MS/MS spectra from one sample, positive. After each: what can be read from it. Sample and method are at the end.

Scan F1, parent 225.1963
83.086 4 C6H11+ (*C1CCCCC1)
95.086 3 C7H11+
100.112 33 C6H14N+ (*NC1CCCCC1)
105.033 3 C7H5O+
107.086 3 C8H11+
109.101 2 C8H13+
143.118 6 C7H15N2O+ (*NC(=O)NC1CCCCC1)
147.117 2 C11H15+ loss of C2H10N2O
207.138 3
225.197 100 C13H25N2O+ precursor
Result: Best structure, with high confidence: Dicyclohexylurea, O=C(NC1CCCCC1)NC1CCCCC1 (C13H24N2O, [M+H]+). Class: Organic carbonic acids and derivatives. tR 512 s.
Ranked candidates for C13H24N2O [M+H]+: Dicyclohexylurea, O=C(NC1CCCCC1)NC1CCCCC1 0.91 | other 0.09

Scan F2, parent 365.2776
126.053 40 C4H9NNaO2+
240.232 25 C15H30NO+
262.214 38 C15H29NNaO+
307.272 51 C17H36N2NaO+ loss of C2H2O2
365.278 100 C19H38N2NaO3+ precursor
Result: Lauramidopropyl betaine, CCCCCCCCCCCC(=O)NCCC[N+](C)(C)CC(=O)[O-] or a close isomer (C19H38N2O3, [M+Na]+). Class: Carboxylic acids and derivatives. tR 513 s.
Ranked candidates for C19H38N2O3 [M+Na]+: Lauramidopropyl betaine, CCCCCCCCCCCC(=O)NCCC[N+](C)(C)CC(=O)[O-] 0.94 | other 0.06

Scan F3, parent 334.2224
83.049 11 C5H7O+
88.076 7
93.070 7 C7H9+
95.086 8 C7H11+
97.065 8 C6H9O+
101.060 66 C5H9O2+
107.086 8 C8H11+
111.044 100 C6H7O2+
129.055 76 C6H9O3+
130.087 6
135.117 39 C10H15+
147.065 46 C6H11O4+
153.128 75 C10H17O+
171.138 79 C10H19O2+
204.160 6 C10H22NO3+
281.175 35 C16H25O4+ loss of 2 H2O + NH3
299.186 44 C16H27O5+ loss of H2O + NH3
317.201 11
Result: C16H32NO6+; most likely C16H28O6 as [M+NH4]+. No structure assigned. tR 514 s.
Ranked candidates for C16H28O6 [M+NH4]+: O=C(O)CCCCCCCCCOC(=O)CCCCC(=O)O (in silico) 0.17 | other 0.83

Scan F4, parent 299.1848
81.070 5 C6H9+
83.049 23 C5H7O+
93.070 8 C7H9+
95.085 5 C7H11+
97.065 9 C6H9O+
101.060 63 C5H9O2+
107.086 9 C8H11+
109.101 5 C8H13+
111.044 100 C6H7O2+
121.101 5 C9H13+
129.055 47 C6H9O3+
133.101 4 C10H13+
135.117 43 C10H15+
147.065 16 C6H11O4+
153.128 42 C10H17O+
155.087 4
171.138 8 C10H19O2+
173.952 4
240.232 15
255.138 4
Result: The ion is C16H27O5+. tR 515 s.

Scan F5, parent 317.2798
88.039 15 C3H6NO2+
88.076 11 C4H10NO+
102.091 4 C5H12NO+
230.248 17 C14H32NO+ loss of C3H5NO2
256.264 100 C16H34NO+ loss of CH3NO2
299.163 5
317.280 92 C17H37N2O3+ precursor
Result: The ion is C17H37N2O3+. tR 518 s.
Ranked candidates for C17H36N2O3 [M+H]+: CCCCCCCCCCCCN(CCO)CCOC(N)=O (in silico) 0.11 | other 0.89

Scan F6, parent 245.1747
81.070 30 C6H9+
83.086 30 C6H11+
93.070 10 C7H9+
95.086 30 C7H11+
97.065 14 C6H9O+
97.101 20 C7H13+
107.086 29 C8H11+
109.101 11 C8H13+
111.081 15 C7H11O+
121.101 17 C9H13+
125.096 10 C8H13O+
131.086 10 C10H11+
135.117 8 C10H15+
139.112 6 C9H15O+
149.133 4 C11H17+ loss of C2H8O4
163.148 73 C12H19+ loss of CH6O4
173.133 30 C13H17+ loss of H8O4
181.159 37 C12H21O+ loss of CH2O2 + H2O
191.144 6 C13H19O+ loss of 3 H2O
209.154 6 C13H21O2+ loss of 2 H2O
227.162 11
245.175 100 C13H25O4+ precursor
Result: Level 3: C13H24O4 | [M+H]+ | Brassylic acid or isomer | O=C(O)CCCCCCCCCCCC(=O)O Chain, branch and double-bond positions are not determined. Belongs to Lipids and lipid-like molecules / Fatty Acyls. tR 521 s.

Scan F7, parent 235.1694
81.070 2 C6H9+
95.049 3 C6H7O+
107.086 3 C8H11+
109.065 3 C7H9O+
111.045 3 C6H7O2+
111.080 2 C7H11O+
119.085 2 C9H11+
121.101 4 C9H13+
133.101 4 C10H13+
147.081 3 C10H11O+ loss of C5H12O
147.117 3 C11H15+ loss of C4H8O2
151.076 3 C9H11O2+ loss of C6H12
161.096 3 C11H13O+ loss of C4H10O
170.957 3
175.112 5 C12H15O+ loss of C3H8O
175.148 4 C13H19+ loss of C2H4O2
179.107 16 C11H15O2+ loss of C4H8
189.128 2 C13H17O+ loss of C2H6O
217.124 3
217.160 4 C15H21O+ loss of H2O
218.112 2
235.170 100 C15H23O2+ precursor
Result: C15H23O2+; most likely C15H22O2 as [M+H]+. No structure assigned. tR 524 s.
Ranked candidates for C15H22O2 [M+H]+: Petasol, C=C(C)C1CC2(C)C(=CC1=O)CCC(O)C2C 0.06 | C=C(C)C1CCC(C)(O)C2CC(=O)C(C)=C2C1 0.04 | beta-Rotunol, C=C(C)C1CCC2(C)CC(=O)C=C(C)C2(O)C1 0.04 | other 0.86

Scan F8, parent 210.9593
80.948 1
81.070 2
95.086 2
105.034 3
109.101 2
123.080 1
147.972 2 C5H4Cl2N+ loss of CH2ClN
149.060 4
151.112 16
165.128 3
174.983 21 C6H5Cl2N2+ loss of HCl
175.148 1
175.991 7 C6H6Cl2N2+•
193.123 2
210.959 100 C6H6Cl3N2+ precursor
Result: C6H6Cl3N2+; most likely C6H5Cl3N2 as [M+H]+. No structure assigned. tR 524 s.

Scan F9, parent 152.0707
79.018 5 C5H3O+ loss of C3H7NO
88.004 13
88.023 9
91.054 10 C7H7+ loss of CH3NO2
97.010 6
106.065 29 C7H8N+ loss of CH2O2
109.065 10 C7H9O+ loss of HNCO
134.060 100 C8H8NO+ loss of H2O
152.071 22 C8H10NO2+ precursor
Result: C8H10NO2+; most likely C8H9NO2 as [M+H]+. No structure assigned. tR 527 s.

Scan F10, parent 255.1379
81.070 1 C6H9+
91.055 3 C7H7+
95.086 2 C7H11+
103.054 7 C8H7+
107.085 3 C8H11+
109.101 4 C8H13+
131.049 13 C9H7O+
131.086 8 C10H11+
159.081 4 C11H11O+ loss of C6H8O
167.086 2 C13H11+ loss of C4H8O2
179.086 3 C14H11+ loss of C3H8O2
181.102 2 C14H13+ loss of C3H6O2
194.109 4 C15H14+•
195.082 3 C14H11O+ loss of C3H8O
195.138 6
209.134 5
219.118 12 C17H15+ loss of 2 H2O
222.104 4 C16H14O+•
237.129 4 C17H17O+ loss of H2O
237.185 9
240.115 4 C16H16O2+•
255.138 100 C17H19O2+ precursor
Result: C17H19O2+; most likely C17H18O2 as [M+H]+. No structure assigned. tR 532 s.

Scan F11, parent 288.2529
83.086 9 C6H11+
88.076 2 C4H10NO+
100.112 5 C6H14N+
102.055 17 C4H8NO2+
106.086 4 C4H12NO2+
116.071 45 C5H10NO2+
118.123 23 C6H16NO+
144.102 3 C7H14NO2+
210.222 2 C14H28N+ loss of C2H6O3
247.084 4
270.243 14 C16H32NO2+ loss of H2O
288.253 100 C16H34NO3+ precursor
Result: C16H34NO3+; most likely C16H33NO3 as [M+H]+. No structure assigned. tR 536 s.

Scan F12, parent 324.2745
81.874 7
88.893 6
91.051 6
97.065 7 C6H9O+
97.101 7 C7H13+
115.112 92 C7H15O+
117.091 50 C6H13O2+
155.107 62 C9H15O2+
173.154 100 C10H21O2+
191.125 7
232.930 9
233.154 24
261.186 7
289.180 10
307.190 11
307.248 51 C16H35O5+ loss of NH3
Result: C16H38NO5+; most likely C16H34O5 as [M+NH4]+. No structure assigned. Class: Organooxygen compounds. tR 542 s.
Ranked candidates for C16H34O5 [M+NH4]+: CCCCOCC(C)OCC(C)OCC(C)OCC(C)O 0.45 | 3-[3-[3-(3-butoxypropoxy)propoxy]propoxy]propan-1-ol, CCCCOCCCOCCCOCCCOCCCO 0.16 | 2-[2-[2-(2-butoxypropoxy)propoxy]propoxy]propan-1-ol, CCCCOC(C)COC(C)COC(C)COC(C)CO 0.04 | other 0.35

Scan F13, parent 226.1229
84.960 4
91.054 100 C7H7+
148.076 10 C9H10NO+ loss of C6H6
161.970 5
162.008 8
181.102 11 C14H13+ loss of CH3NO
226.123 23 C15H16NO+ precursor
Result: C15H16NO+; most likely C15H15NO as [M+H]+. No structure assigned. tR 544 s.
Ranked candidates for C15H15NO [M+H]+: N,N-dibenzylformamide, O=CN(Cc1ccccc1)Cc1ccccc1 0.35 | N-Benzyl-2-phenylacetamide, O=C(Cc1ccccc1)NCc1ccccc1 0.12 | other 0.53

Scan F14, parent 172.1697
88.076 18 C4H10NO+ loss of C6H12
89.940 2
102.091 9 C5H12NO+ loss of C5H10
107.950 2
116.107 2 C6H14NO+ loss of C4H8
125.961 2
130.967 5
148.977 11
172.170 100 C10H22NO+ precursor
Result: C10H22NO+; most likely C10H21NO as [M+H]+. No structure assigned. tR 544 s.
Ranked candidates for C10H21NO [M+H]+: Decanamide, CCCCCCCCCC(N)=O 0.12 | N,N-Dimethyloctanamide, CCCCCCCC(=O)N(C)C 0.07 | other 0.81

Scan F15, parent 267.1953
79.054 8 C6H7+
81.070 25 C6H9+
83.086 9 C6H11+
91.054 5 C7H7+
93.070 19 C7H9+
95.049 48 C6H7O+
95.086 28 C7H11+
97.065 24 C6H9O+
98.984 5
105.070 13 C8H9+
107.086 20 C8H11+
109.101 11 C8H13+
119.086 8 C9H11+
121.101 11 C9H13+
123.081 5 C8H11O+
131.086 9 C10H11+
133.101 12 C10H13+
145.101 9 C11H13+
147.117 8 C11H15+
207.174 12
249.185 100 C16H25O2+ loss of H2O
267.196 79 C16H27O3+ precursor
Result: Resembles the [M+H-2H2O]+ spectrum of FA 18:2;O3 (m/z 293.2111); the precursor differs by -C2H2. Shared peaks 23, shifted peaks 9. Ion formula C16H27O3+. The link is tentative. tR 548 s.

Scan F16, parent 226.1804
81.070 18 C6H9+
83.086 18 C6H11+
84.960 11
91.054 6 C7H7+
93.070 8 C7H9+
95.086 15 C7H11+
97.065 6 C6H9O+
97.101 11 C7H13+
107.086 11 C8H11+
111.081 6 C7H11O+
121.101 10 C9H13+
124.112 6 C8H14N+
143.997 8
161.970 8
162.008 18
163.148 28 C12H19+ loss of CH5NO2
173.133 8 C13H17+ loss of 2 H2O + NH3
180.175 57 C12H22N+ loss of CH2O2
181.158 11 C12H21O+ loss of CH3NO
198.185 10 C12H24NO+ loss of CO
208.169 10 C13H22NO+ loss of H2O
226.181 100 C13H24NO2+ precursor
Result: The ion is C13H24NO2+. tR 550 s.

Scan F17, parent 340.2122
149.024 100 C8H5O3+
205.085 14
277.143 9 C16H21O4+ loss of C2H9NO
Result: C18H30NO5+; most likely C18H26O5 as [M+NH4]+. No structure assigned. Class: Benzene and substituted derivatives. tR 553 s.

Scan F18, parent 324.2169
95.086 5 C7H11+
97.065 7 C6H9O+
113.096 18 C7H13O+
151.076 7 C9H11O2+
155.107 100 C9H15O2+
205.122 5 C13H17O2+
231.139 6 C15H19O2+ loss of C3H11NO2
249.149 8 C15H21O3+ loss of C3H9NO
Result: The ion is C18H30NO4+. tR 554 s.

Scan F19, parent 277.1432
133.101 4 C10H13+
149.024 100 C8H5O3+
157.050 5 C7H9O4+
159.118 4 C12H15+
175.076 10 C11H11O2+
179.108 4 C11H15O2+ loss of C5H6O2
203.071 11 C12H11O3+ loss of C4H10O
235.170 20
259.170 5
277.143 28 C16H21O4+ precursor
Result: The ion is C16H21O4+. tR 559 s.

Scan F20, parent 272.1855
95.086 6 C7H11+
121.101 4 C9H13+
135.117 16 C10H15+
145.101 8 C11H13+
163.112 33 C11H15O+
181.122 9 C11H17O2+ loss of C3H9NO2
209.117 5 C12H17O3+ loss of C2H9NO
227.128 100 C12H19O4+ loss of C2H7N
237.185 10
255.159 10 C14H23O4+ loss of NH3
Result: The ion is C14H26NO4+. tR 564 s.

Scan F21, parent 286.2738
86.060 5 C4H8NO+
100.076 13 C5H10NO+
268.264 100 C17H34NO+ loss of H2O
286.274 35 C17H36NO2+ precursor
Result: C17H36NO2+; most likely C17H35NO2 as [M+H]+. No structure assigned. tR 566 s.

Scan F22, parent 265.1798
81.070 5 C6H9+
93.070 4 C7H9+
95.086 9 C7H11+
105.070 4 C8H9+
107.086 4 C8H11+
119.086 9 C9H11+
121.101 4 C9H13+
133.101 10 C10H13+
145.101 22 C11H13+
159.117 27 C12H15+
173.097 5
177.092 8 C11H13O2+ loss of C5H12O
191.107 15 C12H15O2+ loss of C4H10O
201.164 25 C15H21+ loss of CH2O2 + H2O
205.123 11 C13H17O2+ loss of C3H8O
219.175 5 C15H23O+ loss of CH2O2
247.169 100 C16H23O2+ loss of H2O
248.065 29
265.180 85 C16H25O3+ precursor
Result: C16H25O3+; most likely C16H24O3 as [M+H]+. No structure assigned. tR 569 s.

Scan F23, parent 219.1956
89.060 100
99.044 15
105.070 5
107.070 59 C4H11O3+
119.086 6
131.085 4
136.089 5
145.065 4
147.117 5
159.081 5
159.117 20
161.132 4
163.076 5
173.132 6
177.091 11
191.144 5
201.128 19
204.114 4
Result: C12H27O3+; most likely C12H26O3 as [M+H]+. No structure assigned. tR 571 s.

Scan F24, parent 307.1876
81.070 1 C6H9+
89.060 8
95.086 2 C7H11+
105.034 4 C7H5O+
105.070 1 C8H9+
109.101 2 C8H13+
121.101 1 C9H13+
133.086 5
135.081 1 C9H11O+
145.102 1 C11H13+
147.117 1 C11H15+
151.075 1 C9H11O2+
215.106 1
243.102 4
247.171 1 C16H23O2+ loss of H5NaO2
249.183 2 C14H26NaO2+ loss of C2H2O2
261.186 2
271.170 1
289.150 1
289.181 4
289.215 1
307.188 100 C16H28NaO4+ precursor
Result: The ion is C16H28NaO4+. This ion alone may not settle the call. tR 573 s.

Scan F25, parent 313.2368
81.070 27 C6H9+
83.086 20 C6H11+
95.086 45 C7H11+
97.102 15 C7H13+
107.086 22 C8H11+
109.101 100 C8H13+
115.076 24 C6H11O2+
121.102 30 C9H13+
123.117 39 C9H15+
125.096 22 C8H13O+
127.112 19 C8H15O+
133.101 14 C10H13+
135.117 27 C10H15+
137.133 15 C10H17+
147.117 14 C11H15+
149.133 19 C11H17+
151.148 21 C11H19+
231.211 36 C17H27+ loss of CH6O4
249.222 17 C17H29O+ loss of CH2O2 + H2O
268.263 73
277.217 19 C18H29O2+ loss of 2 H2O
295.228 29 C18H31O3+ loss of H2O
Result: The ion is C18H33O4+. tR 581 s.

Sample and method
Source given for the study: environmental samples
Acquired on: Q-Exactive
Preparation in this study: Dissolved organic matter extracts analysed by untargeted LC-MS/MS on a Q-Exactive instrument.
Study design: Non-targeted LC-MS/MS of dissolved organic matter extracts from seawater at a pier. Runs appear to cover different sample volumes or extraction amounts (100, 500, 1000, 1L1g) with five replicates each plus blanks.
Material: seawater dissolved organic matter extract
Method: Q-Exactive LC-MS/MS
Dataset: DOM Scripps Pier - 02162016
Accession: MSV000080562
